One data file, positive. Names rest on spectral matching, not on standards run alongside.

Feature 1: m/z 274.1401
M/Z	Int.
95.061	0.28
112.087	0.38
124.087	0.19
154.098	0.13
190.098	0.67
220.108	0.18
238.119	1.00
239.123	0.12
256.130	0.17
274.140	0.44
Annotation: Ion C11H20N3O5+, likely [M+H]+ of C11H19N3O5; structure open. Estimated probability 0.96. RT 0.2 min.
Chance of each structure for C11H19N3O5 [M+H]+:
  8% O=CC(NCCc1c[nH]cn1)C(O)C(O)C(O)CO (in silico)
  5% O=C(CNCCc1cnc[nH]1)C(O)C(O)C(O)CO (in silico)
  87% something else
Peak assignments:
  95.061: C5H7N2+
  112.087: C5H10N3+
  124.087: C6H10N3+
  154.098: C7H12N3O+
  190.098: C10H12N3O+ (loss of CH8O4)
  220.108: C11H14N3O2+ (loss of 3 H2O)
  238.119: C11H16N3O3+ (loss of 2 H2O)
  256.130: C11H18N3O4+ (loss of H2O)
  274.140: C11H20N3O5+ precursor

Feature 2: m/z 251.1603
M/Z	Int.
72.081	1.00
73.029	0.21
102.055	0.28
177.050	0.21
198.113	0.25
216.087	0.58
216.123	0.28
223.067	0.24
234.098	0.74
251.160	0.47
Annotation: Ion C10H23N2O5+, likely [M+H]+ of C10H22N2O5; structure open. Estimated probability 0.95. RT 0.2 min.
Chance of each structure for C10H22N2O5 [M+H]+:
  4% NCCCCNCC(=O)C(O)C(O)C(O)CO (in silico)
  3% NCCCCNCC1(O)OCC(O)C(O)C1O (in silico)
  3% NCCCCNCC1(O)OC(CO)C(O)C1O (in silico)
  90% something else
Peak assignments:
  72.081: C4H10N+
  73.029: C3H5O2+
  102.055: C4H8NO2+
  198.113: C10H16NO3+ (loss of 2 H2O + NH3)
  216.123: C10H18NO4+ (loss of H2O + NH3)
  251.160: C10H23N2O5+ precursor

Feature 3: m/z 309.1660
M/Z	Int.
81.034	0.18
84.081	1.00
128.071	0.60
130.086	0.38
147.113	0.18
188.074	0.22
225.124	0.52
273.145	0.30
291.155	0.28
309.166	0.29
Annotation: Level 3: C12H24N2O7 | [M+H]+ | fructosyl-lysine or isomer | NC(CCCCNCC(=O)C(O)C(O)C(O)CO)C(=O)O. RT 0.2 min.
Peak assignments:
  81.034: C5H5O+
  84.081: C5H10N+
  128.071: C6H10NO2+
  130.086: C6H12NO2+
  147.113: C6H15N2O2+
  225.124: C11H17N2O3+ (loss of CH8O4)
  273.145: C12H21N2O5+ (loss of 2 H2O)
  291.155: C12H23N2O6+ (loss of H2O)
  309.166: C12H25N2O7+ precursor

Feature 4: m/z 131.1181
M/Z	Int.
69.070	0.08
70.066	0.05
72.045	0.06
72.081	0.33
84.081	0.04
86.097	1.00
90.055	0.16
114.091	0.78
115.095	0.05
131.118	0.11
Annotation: Ion formula C6H15N2O+; adduct and structure open. Estimated probability 1.00. RT 0.3 min.
Chance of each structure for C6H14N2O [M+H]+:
  18% N-acetylputrescine, CC(=O)NCCCCN
  4% N-(5-aminopentyl)formamide, NCCCCCNC=O
  78% something else
Peak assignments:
  69.070: C5H9+ (loss of CH6N2O)
  70.066: C4H8N+ (loss of C2H7NO)
  72.045: C3H6NO+ (loss of C3H9N)
  72.081: C4H10N+ (loss of C2H5NO)
  84.081: C5H10N+ (loss of CH5NO)
  86.097: C5H12N+ (loss of CH3NO)
  114.091: C6H12NO+ (loss of NH3)
  131.118: C6H15N2O+ precursor

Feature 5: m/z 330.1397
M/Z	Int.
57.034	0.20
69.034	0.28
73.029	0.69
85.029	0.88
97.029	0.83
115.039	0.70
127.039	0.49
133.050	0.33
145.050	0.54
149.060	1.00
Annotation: Ion C11H24NO10+, likely [M+NH4]+ of C11H20O10; structure open. Estimated probability 0.98. RT 0.3 min.
Peak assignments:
  57.034: C3H5O+
  69.034: C4H5O+
  73.029: C3H5O2+
  85.029: C4H5O2+
  97.029: C5H5O2+
  115.039: C5H7O3+
  127.039: C6H7O3+
  133.050: C5H9O4+
  145.050: C6H9O4+
  149.060: C9H9O2+

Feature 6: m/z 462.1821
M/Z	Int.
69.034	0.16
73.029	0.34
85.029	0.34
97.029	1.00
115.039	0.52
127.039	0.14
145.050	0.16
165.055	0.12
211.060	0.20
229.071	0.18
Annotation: Ion formula probably C16H32NO14+. Likely class: Organooxygen compounds. Estimated probability 0.80. RT 0.3 min.
Peak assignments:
  69.034: C4H5O+
  73.029: C3H5O2+
  85.029: C4H5O2+
  97.029: C5H5O2+
  115.039: C5H7O3+
  127.039: C6H7O3+
  145.050: C6H9O4+
  165.055: C9H9O3+
  211.060: C10H11O5+
  229.071: C10H13O6+

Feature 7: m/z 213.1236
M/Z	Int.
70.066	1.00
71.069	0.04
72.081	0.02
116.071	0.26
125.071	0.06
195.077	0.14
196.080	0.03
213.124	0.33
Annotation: Ion formula C10H17N2O3+; adduct and structure open. Estimated probability 1.00. RT 0.3 min.
Peak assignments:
  70.066: C4H8N+
  116.071: C5H10NO2+ (loss of C5H7NO)
  125.071: C6H9N2O+ (loss of C4H8O2)
  213.124: C10H17N2O3+ precursor

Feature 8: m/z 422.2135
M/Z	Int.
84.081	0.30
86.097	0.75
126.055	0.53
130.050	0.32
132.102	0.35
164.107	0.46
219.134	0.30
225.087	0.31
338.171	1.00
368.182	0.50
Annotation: Ion C17H32N3O9+, likely [M+H]+ of C17H31N3O9; structure open. Estimated probability 0.93. RT 0.4 min.
Peak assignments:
  84.081: C5H10N+
  86.097: C5H12N+
  126.055: C6H8NO2+
  130.050: C5H8NO3+
  132.102: C6H14NO2+
  164.107: C10H14NO+
  219.134: C9H19N2O4+
  225.087: C10H13N2O4+
  338.171: C16H24N3O5+ (loss of CH8O4)
  368.182: C17H26N3O6+ (loss of 3 H2O)

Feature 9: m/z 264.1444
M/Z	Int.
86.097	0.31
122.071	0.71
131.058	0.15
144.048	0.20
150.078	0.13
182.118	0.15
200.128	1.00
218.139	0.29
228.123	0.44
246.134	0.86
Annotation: Ion C11H22NO6+, likely [M+H]+ of C11H21NO6; structure open. Estimated probability 0.97. RT 0.4 min.
Chance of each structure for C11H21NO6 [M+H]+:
  19% CC(C)CC(NCC(=O)C(O)C(O)CO)C(=O)O
  6% CC(C)CC(NCC1(O)OCC(O)C1O)C(=O)O (in silico)
  75% something else
Peak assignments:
  86.097: C5H12N+
  182.118: C10H16NO2+ (loss of CH6O4)
  200.128: C10H18NO3+ (loss of CH2O2 + H2O)
  218.139: C10H20NO4+ (loss of CH2O2)
  228.123: C11H18NO4+ (loss of 2 H2O)
  246.134: C11H20NO5+ (loss of H2O)

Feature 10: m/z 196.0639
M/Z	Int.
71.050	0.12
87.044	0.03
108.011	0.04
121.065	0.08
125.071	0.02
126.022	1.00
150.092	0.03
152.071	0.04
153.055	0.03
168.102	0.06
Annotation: Ion C6H14NO4S+, likely [M+H]+ of C6H13NO4S; structure open. Estimated probability 0.96. RT 0.4 min.
Chance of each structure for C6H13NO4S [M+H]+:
  14% 2-(butanoylamino)ethanesulfonic acid, CCCC(=O)NCCS(=O)(=O)O (in silico)
  86% something else
Peak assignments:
  71.050: C4H7O+
  126.022: C2H8NO3S+ (loss of C4H6O)

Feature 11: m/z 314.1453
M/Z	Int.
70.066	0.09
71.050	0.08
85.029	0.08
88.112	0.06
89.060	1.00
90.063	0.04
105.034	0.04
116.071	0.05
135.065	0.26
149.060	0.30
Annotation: Ion C11H24NO9+, likely [M+NH4]+ of C11H20O9; structure open. Estimated probability 0.98. RT 0.4 min.
Peak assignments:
  71.050: C4H7O+
  85.029: C4H5O2+
  89.060: C4H9O2+
  105.034: C7H5O+
  135.065: C5H11O4+
  149.060: C9H9O2+

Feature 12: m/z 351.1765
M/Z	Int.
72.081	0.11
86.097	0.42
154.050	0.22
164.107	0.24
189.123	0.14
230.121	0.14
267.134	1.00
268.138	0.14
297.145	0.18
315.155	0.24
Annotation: Ion C14H27N2O8+, likely [M+H]+ of C14H26N2O8; structure open. Estimated probability 0.95. RT 0.5 min.
Chance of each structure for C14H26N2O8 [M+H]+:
  10% CC(C)CC(NCC(=O)C(O)C(O)C(O)CO)C(=O)NCC(=O)O (in silico)
  3% CC(C)CC(NC(C=O)C(O)C(O)C(O)CO)C(=O)NCC(=O)O (in silico)
  87% something else
Peak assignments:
  72.081: C4H10N+
  86.097: C5H12N+
  154.050: C7H8NO3+
  164.107: C10H14NO+
  189.123: C8H17N2O3+
  267.134: C13H19N2O4+ (loss of CH8O4)
  297.145: C14H21N2O5+ (loss of 3 H2O)
  315.155: C14H23N2O6+ (loss of 2 H2O)

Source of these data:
Organism: Mus musculus
Acquired on: Q Exactive
Method: C18 positive mode DDA Q Exactive
Material: feces
Project: Maternal Infant Mouse Antibiotics
Keywords: antibiotics, milk
